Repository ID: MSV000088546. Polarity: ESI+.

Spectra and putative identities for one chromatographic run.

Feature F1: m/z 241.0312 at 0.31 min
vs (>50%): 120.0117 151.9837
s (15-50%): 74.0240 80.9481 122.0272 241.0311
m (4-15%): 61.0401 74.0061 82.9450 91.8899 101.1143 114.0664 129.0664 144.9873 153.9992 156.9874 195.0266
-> Neutral formula C6H12N2O4S2 ([M+H]+); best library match Cystine, SMILES NC(CSSCC(N)C(=O)O)C(=O)O. Regioisomers cannot be ruled out by MS2. Class: Carboxylic acids and derivatives.
Assigned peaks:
- m/z 74.0061 C2H4NS+ (C4H9NO4S lost)
- m/z 74.0240 C2H4NO2+ (C4H9NO2S2 lost)
- m/z 120.0117 C3H6NO2S+ (C3H7NO2S lost)
- m/z 122.0272 C3H8NO2S+ (C3H5NO2S lost)
- m/z 151.9837 C3H6NO2S2+ (C3H7NO2 lost)
- m/z 153.9992 C3H8NO2S2+ (C3H5NO2 lost)
- m/z 195.0266 C5H11N2O2S2+ (CH2O2 lost)
- m/z 241.0311 precursor

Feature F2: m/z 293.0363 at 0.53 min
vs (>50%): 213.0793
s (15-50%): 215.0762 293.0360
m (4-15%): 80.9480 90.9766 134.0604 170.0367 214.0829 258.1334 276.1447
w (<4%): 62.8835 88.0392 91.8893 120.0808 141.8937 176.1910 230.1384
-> C10H14ClN2O4S+; most likely C10H13ClN2O4S as [M+H]+. No structure assigned. Estimated probability 0.95.
Assigned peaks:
- m/z 134.0604 C8H8NO+ (C2H6ClNO3S lost)
- m/z 170.0367 C8H9ClNO+ (C2H5NO3S lost)
- m/z 213.0793 C10H14ClN2O+ (SO3 lost)
- m/z 293.0360 precursor
Possible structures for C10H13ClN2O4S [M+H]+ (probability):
- O=S(=O)(O)Oc1cc(N2CCNCC2)ccc1Cl (in silico) (0.09)
- O=S(=O)(O)Oc1ccc(N2CCNCC2)cc1Cl (in silico) (0.09)
- not listed (0.82)

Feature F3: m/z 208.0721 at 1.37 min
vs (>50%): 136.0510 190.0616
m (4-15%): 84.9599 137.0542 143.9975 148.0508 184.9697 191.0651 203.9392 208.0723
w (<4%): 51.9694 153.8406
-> C9H10N3O3+; most likely C9H9N3O3 as [M+H]+. No structure assigned. Estimated probability 0.99.
Assigned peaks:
- m/z 136.0510 C6H6N3O+ (C3H4O2 lost)
- m/z 148.0508 C7H6N3O+ (C2H4O2 lost)
- m/z 190.0616 C9H8N3O2+ (H2O lost)
- m/z 208.0723 precursor
Possible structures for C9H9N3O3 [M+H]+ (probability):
- triazolopropionic acid, O=C(O)CCn1nc2ccccn2c1=O (0.45)
- not listed (0.55)

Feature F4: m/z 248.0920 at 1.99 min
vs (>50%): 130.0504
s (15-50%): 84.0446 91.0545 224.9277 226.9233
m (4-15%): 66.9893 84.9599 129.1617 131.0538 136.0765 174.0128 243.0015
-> Composition C13H14NO4+; not identified further. Likely class: Carboxylic acids and derivatives. Estimated probability 0.97.
Assigned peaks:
- m/z 84.0446 C4H6NO+ (C9H8O3 lost)
- m/z 91.0545 C7H7+ (C6H7NO4 lost)
- m/z 130.0504 C5H8NO3+ (C8H6O lost)
- m/z 136.0765 C8H10NO+ (C5H4O3 lost)
Possible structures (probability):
- N-Phenylacetylglutamic acid, O=C(O)CCC(NC(=O)Cc1ccccc1)C(=O)O as [M+H-H2O]+ (0.30)
- 5-oxo-1-(2-phenylacetyl)pyrrolidine-2-carboxylic acid, O=C(O)C1CCC(=O)N1C(=O)Cc1ccccc1 as [M+H]+ (0.04)
- N-(2,6-dioxooxan-3-yl)-2-phenylacetamide, O=C(Cc1ccccc1)NC1CCC(=O)OC1=O as [M+H]+ (0.03)
- not listed (0.63)

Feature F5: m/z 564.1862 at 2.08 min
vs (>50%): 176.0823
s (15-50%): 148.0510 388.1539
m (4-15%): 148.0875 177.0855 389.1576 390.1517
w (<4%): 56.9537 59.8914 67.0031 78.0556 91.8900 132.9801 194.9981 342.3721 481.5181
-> C25H31ClN5O8+; most likely C25H30ClN5O8 as [M+H]+. No structure assigned. Likely class: Diazinanes. Estimated probability 0.96.
Assigned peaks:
- m/z 148.0510 C7H6N3O+
- m/z 148.0875 C8H10N3+
- m/z 176.0823 C9H10N3O+
- m/z 388.1539 C19H23ClN5O2+ (C6H8O6 lost)
Possible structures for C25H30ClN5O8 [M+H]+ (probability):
- O=C(O)C1OC(Oc2ccc(N3CCN(CCCn4nc5ccccn5c4=O)CC3)cc2Cl)C(O)C(O)C1O (in silico) (0.21)
- not listed (0.79)

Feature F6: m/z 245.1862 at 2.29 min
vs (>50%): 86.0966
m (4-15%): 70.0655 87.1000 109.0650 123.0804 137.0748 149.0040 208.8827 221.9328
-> C12H25N2O3+; most likely C12H24N2O3 as [M+H]+. No structure assigned. Likely class: Carboxylic acids and derivatives. Estimated probability 0.94.
Assigned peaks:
- m/z 70.0655 C4H8N+ (C8H17NO3 lost)
- m/z 86.0966 C5H12N+ (C7H13NO3 lost)
- m/z 109.0650 C7H9O+ (C5H16N2O2 lost)
- m/z 123.0804 C8H11O+ (C4H14N2O2 lost)
Possible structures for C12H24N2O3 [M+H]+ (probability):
- Isoleucylisoleucine, CCC(C)C(N)C(=O)NC(C(=O)O)C(C)CC (0.06)
- Leucylleucine, CC(C)CC(N)C(=O)NC(CC(C)C)C(=O)O (0.05)
- H-Leu-Ile-OH, CCC(C)C(NC(=O)C(N)CC(C)C)C(=O)O (0.05)
- H-Ile-Leu-OH, CCC(C)C(N)C(=O)NC(CC(C)C)C(=O)O (0.04)
- not listed (0.80)

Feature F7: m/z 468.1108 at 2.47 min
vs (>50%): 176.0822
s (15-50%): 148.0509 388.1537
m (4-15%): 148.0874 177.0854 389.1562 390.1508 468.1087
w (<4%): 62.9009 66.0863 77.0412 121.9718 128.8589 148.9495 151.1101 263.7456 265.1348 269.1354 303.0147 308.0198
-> C19H23ClN5O5S+; most likely C19H22ClN5O5S as [M+H]+. No structure assigned. Likely class: Diazinanes. Estimated probability 0.97.
Assigned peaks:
- m/z 148.0509 C7H6N3O+
- m/z 148.0874 C8H10N3+
- m/z 176.0822 C9H10N3O+
- m/z 388.1537 C19H23ClN5O2+ (SO3 lost)
- m/z 468.1087 precursor
Possible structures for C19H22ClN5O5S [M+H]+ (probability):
- O=c1n(CCCN2CCN(c3ccc(OS(=O)(=O)O)c(Cl)c3)CC2)nc2ccccn12 (in silico) (0.14)
- O=c1n(CCCN2CCN(c3ccc(Cl)c(OS(=O)(=O)O)c3)CC2)nc2ccccn12 (in silico) (0.08)
- not listed (0.78)

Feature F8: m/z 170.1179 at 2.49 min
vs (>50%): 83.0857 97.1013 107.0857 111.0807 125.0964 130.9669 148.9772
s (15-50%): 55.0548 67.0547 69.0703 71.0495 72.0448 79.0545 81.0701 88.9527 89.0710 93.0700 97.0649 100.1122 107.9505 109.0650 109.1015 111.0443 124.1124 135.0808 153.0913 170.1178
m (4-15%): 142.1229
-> Composition C9H16NO2+; not identified further. Estimated probability 1.00.
Assigned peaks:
- m/z 55.0548 C4H7+ (C5H9NO2 lost)
- m/z 67.0547 C5H7+ (C4H9NO2 lost)
- m/z 69.0703 C5H9+ (C4H7NO2 lost)
- m/z 71.0495 C4H7O+ (C5H9NO lost)
- m/z 72.0448 C3H6NO+ (C6H10O lost)
- m/z 79.0545 C6H7+ (C3H9NO2 lost)
- m/z 81.0701 C6H9+ (C3H7NO2 lost)
- m/z 83.0857 C6H11+ (C3H5NO2 lost)
- m/z 93.0700 C7H9+ (C2H7NO2 lost)
- m/z 97.0649 C6H9O+ (C3H7NO lost)
- m/z 97.1013 C7H13+ (C2H3NO2 lost)
- m/z 100.1122 C6H14N+ (C3H2O2 lost)
- m/z 107.0857 C8H11+ (CH5NO2 lost)
- m/z 109.0650 C7H9O+ (C2H7NO lost)
- m/z 109.1015 C8H13+ (CH3NO2 lost)
- m/z 111.0443 C6H7O2+ (C3H9N lost)
- m/z 111.0807 C7H11O+ (C2H5NO lost)
- m/z 124.1124 C8H14N+ (CH2O2 lost)
- m/z 125.0964 C8H13O+ (CH3NO lost)
- m/z 135.0808 C9H11O+ (H2O + NH3 lost)
- m/z 142.1229 C8H16NO+ (CO lost)
- m/z 153.0913 C9H13O2+ (NH3 lost)
- m/z 170.1178 precursor

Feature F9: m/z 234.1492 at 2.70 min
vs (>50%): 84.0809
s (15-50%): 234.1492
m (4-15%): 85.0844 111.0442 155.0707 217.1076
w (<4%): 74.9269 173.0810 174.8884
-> Composition C14H20NO2+; not identified further. Estimated probability 0.96.
Assigned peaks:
- m/z 84.0809 C5H10N+ (C9H10O2 lost)
- m/z 111.0442 C6H7O2+ (C8H13N lost)
- m/z 234.1492 precursor

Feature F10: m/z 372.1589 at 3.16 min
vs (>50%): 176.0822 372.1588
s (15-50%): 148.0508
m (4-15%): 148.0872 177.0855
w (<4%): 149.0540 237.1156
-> Best structure, with high confidence: Trazodone, O=c1n(CCCN2CCN(c3cccc(Cl)c3)CC2)nc2ccccn12 (C19H22ClN5O, [M+H]+). Likely class: Diazinanes. Estimated probability 1.00.
Assigned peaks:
- m/z 148.0508 C7H6N3O+ (piece *Cn1nc2ccccn2c1=O)
- m/z 148.0872 C8H10N3+
- m/z 176.0822 C9H10N3O+ (piece *CCCn1nc2ccccn2c1=O)
- m/z 372.1588 precursor
Possible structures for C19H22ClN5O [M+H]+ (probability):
- Trazodone, O=c1n(CCCN2CCN(c3cccc(Cl)c3)CC2)nc2ccccn12 (1.00)
- not listed (0.00)

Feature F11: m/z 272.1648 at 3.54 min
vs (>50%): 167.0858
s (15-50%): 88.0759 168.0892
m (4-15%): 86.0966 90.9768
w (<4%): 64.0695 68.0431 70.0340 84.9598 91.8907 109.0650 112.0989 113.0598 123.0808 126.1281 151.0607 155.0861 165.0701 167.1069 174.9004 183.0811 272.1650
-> Best structure, with high confidence: Diphenhydramine-N-oxide, C[N+](C)([O-])CCOC(c1ccccc1)c1ccccc1 (C17H21NO2, [M+H]+). Estimated probability 0.91.
Assigned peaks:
- m/z 86.0966 C5H12N+ (C12H10O2 lost)
- m/z 88.0759 C4H10NO+ (piece *CC[N+](C)(C)[O-])
- m/z 167.0858 C13H11+ (piece *C(c1ccccc1)c1ccccc1)
- m/z 272.1650 precursor
Possible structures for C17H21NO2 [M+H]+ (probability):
- Diphenhydramine-N-oxide, C[N+](C)([O-])CCOC(c1ccccc1)c1ccccc1 (0.91)
- not listed (0.09)

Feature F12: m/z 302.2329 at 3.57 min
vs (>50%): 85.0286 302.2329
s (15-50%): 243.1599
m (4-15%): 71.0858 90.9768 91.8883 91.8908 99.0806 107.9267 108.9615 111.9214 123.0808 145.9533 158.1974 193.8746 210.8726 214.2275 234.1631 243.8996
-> Composition C16H32NO4+; not identified further. Estimated probability 0.96.
Assigned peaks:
- m/z 71.0858 C5H11+
- m/z 85.0286 C4H5O2+
- m/z 99.0806 C6H11O+
- m/z 123.0808 C8H11O+ (C8H21NO3 lost)
- m/z 243.1599 C13H23O4+ (C3H9N lost)
- m/z 302.2329 precursor

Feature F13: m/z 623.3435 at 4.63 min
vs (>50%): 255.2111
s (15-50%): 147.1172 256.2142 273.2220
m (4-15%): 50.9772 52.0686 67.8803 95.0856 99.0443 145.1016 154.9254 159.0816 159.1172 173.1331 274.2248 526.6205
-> C33H51O11+; most likely C33H50O11 as [M+H]+. No structure assigned. Likely class: Steroids and steroid derivatives. Estimated probability 0.92.
Assigned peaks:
- m/z 95.0856 C7H11+
- m/z 99.0443 C5H7O2+
- m/z 145.1016 C11H13+
- m/z 147.1172 C11H15+
- m/z 159.0816 C11H11O+
- m/z 159.1172 C12H15+
- m/z 173.1331 C13H17+
- m/z 255.2111 C19H27+
- m/z 273.2220 C19H29O+
Possible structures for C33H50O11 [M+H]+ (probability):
- CC1C2C(CC3C4CCC5CC(OC6OC(C(=O)O)C(O)C(O)C6O)CCC5(C)C4CCC32C)OC12CCC(C(=O)O)CO2 (in silico) (0.14)
- not listed (0.86)

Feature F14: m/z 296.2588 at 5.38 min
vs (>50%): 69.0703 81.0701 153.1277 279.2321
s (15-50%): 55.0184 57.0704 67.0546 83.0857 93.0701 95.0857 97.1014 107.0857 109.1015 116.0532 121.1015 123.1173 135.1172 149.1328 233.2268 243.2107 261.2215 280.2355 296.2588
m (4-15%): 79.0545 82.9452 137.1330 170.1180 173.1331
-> Composition C18H34NO2+; not identified further. Estimated probability 1.00.
Assigned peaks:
- m/z 55.0184 C3H3O+
- m/z 57.0704 C4H9+
- m/z 67.0546 C5H7+
- m/z 69.0703 C5H9+
- m/z 79.0545 C6H7+
- m/z 81.0701 C6H9+
- m/z 83.0857 C6H11+
- m/z 93.0701 C7H9+
- m/z 95.0857 C7H11+
- m/z 97.1014 C7H13+ (C11H21NO2 lost)
- m/z 107.0857 C8H11+ (C10H23NO2 lost)
- m/z 109.1015 C8H13+ (C10H21NO2 lost)
- m/z 121.1015 C9H13+ (C9H21NO2 lost)
- m/z 123.1173 C9H15+ (C9H19NO2 lost)
- m/z 135.1172 C10H15+ (C8H19NO2 lost)
- m/z 137.1330 C10H17+ (C8H17NO2 lost)
- m/z 149.1328 C11H17+ (C7H17NO2 lost)
- m/z 153.1277 C10H17O+ (C8H17NO lost)
- m/z 170.1180 C9H16NO2+ (C9H18 lost)
- m/z 233.2268 C17H29+ (CH5NO2 lost)
- m/z 243.2107 C18H27+ (2 H2O + NH3 lost)
- m/z 261.2215 C18H29O+ (H2O + NH3 lost)
- m/z 279.2321 C18H31O2+ (NH3 lost)
- m/z 296.2588 precursor

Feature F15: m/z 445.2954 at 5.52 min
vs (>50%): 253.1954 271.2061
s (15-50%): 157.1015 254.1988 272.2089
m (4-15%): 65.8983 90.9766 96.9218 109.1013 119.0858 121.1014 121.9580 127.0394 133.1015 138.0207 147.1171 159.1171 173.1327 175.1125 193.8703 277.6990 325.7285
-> C27H41O5+; most likely C27H40O5 as [M+H]+. No structure assigned. Likely class: Steroids and steroid derivatives. Estimated probability 0.94.
Assigned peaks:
- m/z 109.1013 C8H13+
- m/z 119.0858 C9H11+
- m/z 121.1014 C9H13+
- m/z 127.0394 C6H7O3+
- m/z 133.1015 C10H13+
- m/z 147.1171 C11H15+
- m/z 157.1015 C12H13+
- m/z 159.1171 C12H15+
- m/z 173.1327 C13H17+
- m/z 175.1125 C12H15O+
- m/z 253.1954 C19H25+ (C8H16O5 lost)
- m/z 271.2061 C19H27O+ (C8H14O4 lost)

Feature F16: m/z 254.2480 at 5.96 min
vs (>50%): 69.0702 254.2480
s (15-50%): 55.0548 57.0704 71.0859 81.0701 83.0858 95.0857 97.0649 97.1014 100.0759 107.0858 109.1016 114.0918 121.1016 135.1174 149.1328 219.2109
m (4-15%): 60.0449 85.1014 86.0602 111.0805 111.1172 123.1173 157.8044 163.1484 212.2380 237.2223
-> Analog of FA 22:1 amide; mass difference -84.0939, -C6H12. 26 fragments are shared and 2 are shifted. So [M+H]+ of C16H31NO. Suggests C6H12 fewer (shorter chain). The scaffold is a hypothesis.
Assigned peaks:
- m/z 55.0548 C4H7+ (C12H25NO lost)
- m/z 57.0704 C4H9+ (C12H23NO lost)
- m/z 69.0702 C5H9+ (C11H23NO lost)
- m/z 71.0859 C5H11+ (C11H21NO lost)
- m/z 81.0701 C6H9+ (C10H23NO lost)
- m/z 83.0858 C6H11+ (C10H21NO lost)
- m/z 85.1014 C6H13+ (C10H19NO lost)
- m/z 86.0602 C4H8NO+ (C12H24 lost)
- m/z 95.0857 C7H11+ (C9H21NO lost)
- m/z 97.0649 C6H9O+ (C10H23N lost)
- m/z 97.1014 C7H13+ (C9H19NO lost)
- m/z 100.0759 C5H10NO+ (C11H22 lost)
- m/z 107.0858 C8H11+ (C8H21NO lost)
- m/z 109.1016 C8H13+ (C8H19NO lost)
- m/z 111.0805 C7H11O+ (C9H21N lost)
- m/z 111.1172 C8H15+ (C8H17NO lost)
- m/z 114.0918 C6H12NO+ (C10H20 lost)
- m/z 121.1016 C9H13+ (C7H19NO lost)
- m/z 123.1173 C9H15+ (C7H17NO lost)
- m/z 135.1174 C10H15+ (C6H17NO lost)
- m/z 219.2109 C16H27+ (H2O + NH3 lost)
- m/z 237.2223 C16H29O+ (NH3 lost)
- m/z 254.2480 precursor

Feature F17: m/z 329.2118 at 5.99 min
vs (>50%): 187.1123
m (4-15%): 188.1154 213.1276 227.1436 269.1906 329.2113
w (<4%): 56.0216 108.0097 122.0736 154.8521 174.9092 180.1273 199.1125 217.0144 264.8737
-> C21H29O3+; most likely C21H28O3 as [M+H]+. No structure assigned. Likely class: Prenol lipids. Estimated probability 0.96.
Assigned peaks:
- m/z 187.1123 C13H15O+ (C8H14O2 lost)
- m/z 213.1276 C15H17O+ (C6H12O2 lost)
- m/z 227.1436 C16H19O+ (C5H10O2 lost)
- m/z 269.1906 C19H25O+ (C2H4O2 lost)
- m/z 329.2113 precursor
Possible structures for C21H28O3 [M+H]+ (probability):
- methyl 7-oxodehydroabietate, COC(=O)C1(C)CCCC2(C)c3ccc(C(C)C)cc3C(=O)CC12 (0.49)
- COC(=O)C1(C)CCCC2(C)c3cc(O)c(C(C)C)cc3C=CC12 (0.14)
- C=C(C)c1cc(O)cc2c1CCC1C(C)(C(=O)OC)CCCC21C (0.06)
- not listed (0.31)

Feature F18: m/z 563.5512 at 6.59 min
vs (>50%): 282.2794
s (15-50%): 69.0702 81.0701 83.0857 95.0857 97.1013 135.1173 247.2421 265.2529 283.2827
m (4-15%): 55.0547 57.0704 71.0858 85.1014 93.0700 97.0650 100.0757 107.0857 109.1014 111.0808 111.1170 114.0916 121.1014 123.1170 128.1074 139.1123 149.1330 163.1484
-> Composition C36H71N2O2+; not identified further. Estimated probability 1.00.
Assigned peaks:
- m/z 55.0547 C4H7+
- m/z 57.0704 C4H9+
- m/z 69.0702 C5H9+
- m/z 71.0858 C5H11+
- m/z 81.0701 C6H9+
- m/z 83.0857 C6H11+
- m/z 85.1014 C6H13+
- m/z 93.0700 C7H9+
- m/z 95.0857 C7H11+
- m/z 97.0650 C6H9O+
- m/z 97.1013 C7H13+
- m/z 100.0757 C5H10NO+
- m/z 107.0857 C8H11+
- m/z 109.1014 C8H13+
- m/z 111.0808 C7H11O+
- m/z 111.1170 C8H15+
- m/z 114.0916 C6H12NO+
- m/z 121.1014 C9H13+
- m/z 123.1170 C9H15+
- m/z 128.1074 C7H14NO+
- m/z 135.1173 C10H15+
- m/z 139.1123 C9H15O+
- m/z 149.1330 C11H17+
- m/z 163.1484 C12H19+
- m/z 247.2421 C18H31+
- m/z 265.2529 C18H33O+
- m/z 282.2794 C18H36NO+

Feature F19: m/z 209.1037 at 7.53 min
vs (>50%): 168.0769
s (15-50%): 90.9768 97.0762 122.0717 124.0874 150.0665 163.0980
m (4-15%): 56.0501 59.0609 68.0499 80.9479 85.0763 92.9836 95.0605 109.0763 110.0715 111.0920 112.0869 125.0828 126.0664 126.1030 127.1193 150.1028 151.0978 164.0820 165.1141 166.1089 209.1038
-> Composition C9H13N4O2+; not identified further. Estimated probability 0.94.
Assigned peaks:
- m/z 56.0501 C3H6N+ (C6H7N3O2 lost)
- m/z 59.0609 C2H7N2+ (C7H6N2O2 lost)
- m/z 68.0499 C4H6N+ (C5H7N3O2 lost)
- m/z 85.0763 C4H9N2+ (C5H4N2O2 lost)
- m/z 95.0605 C5H7N2+ (C4H6N2O2 lost)
- m/z 97.0762 C5H9N2+ (C4H4N2O2 lost)
- m/z 109.0763 C6H9N2+ (C3H4N2O2 lost)
- m/z 110.0715 C5H8N3+ (C4H5NO2 lost)
- m/z 111.0920 C6H11N2+ (C3H2N2O2 lost)
- m/z 112.0869 C5H10N3+ (C4H3NO2 lost)
- m/z 122.0717 C6H8N3+ (C3H5NO2 lost)
- m/z 124.0874 C6H10N3+ (C3H3NO2 lost)
- m/z 125.0828 C5H9N4+ (C4H4O2 lost)
- m/z 126.0664 C5H8N3O+ (C4H5NO lost)
- m/z 126.1030 C6H12N3+ (C3HNO2 lost)
- m/z 150.0665 C7H8N3O+ (C2H5NO lost)
- m/z 150.1028 C8H12N3+ (CHNO2 lost)
- m/z 151.0978 C7H11N4+ (C2H2O2 lost)
- m/z 163.0980 C8H11N4+ (CH2O2 lost)
- m/z 164.0820 C8H10N3O+ (CH3NO lost)
- m/z 165.1141 C8H13N4+ (CO2 lost)
- m/z 168.0769 C7H10N3O2+ (C2H3N lost)
- m/z 209.1038 precursor

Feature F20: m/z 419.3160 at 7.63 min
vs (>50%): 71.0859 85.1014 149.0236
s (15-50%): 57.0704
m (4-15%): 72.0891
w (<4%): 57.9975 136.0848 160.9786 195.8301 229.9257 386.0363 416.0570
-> Level 4: C26H42O4 | [M+H]+.
Assigned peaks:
- m/z 57.0704 C4H9+
- m/z 71.0859 C5H11+
- m/z 85.1014 C6H13+
- m/z 149.0236 C8H5O3+
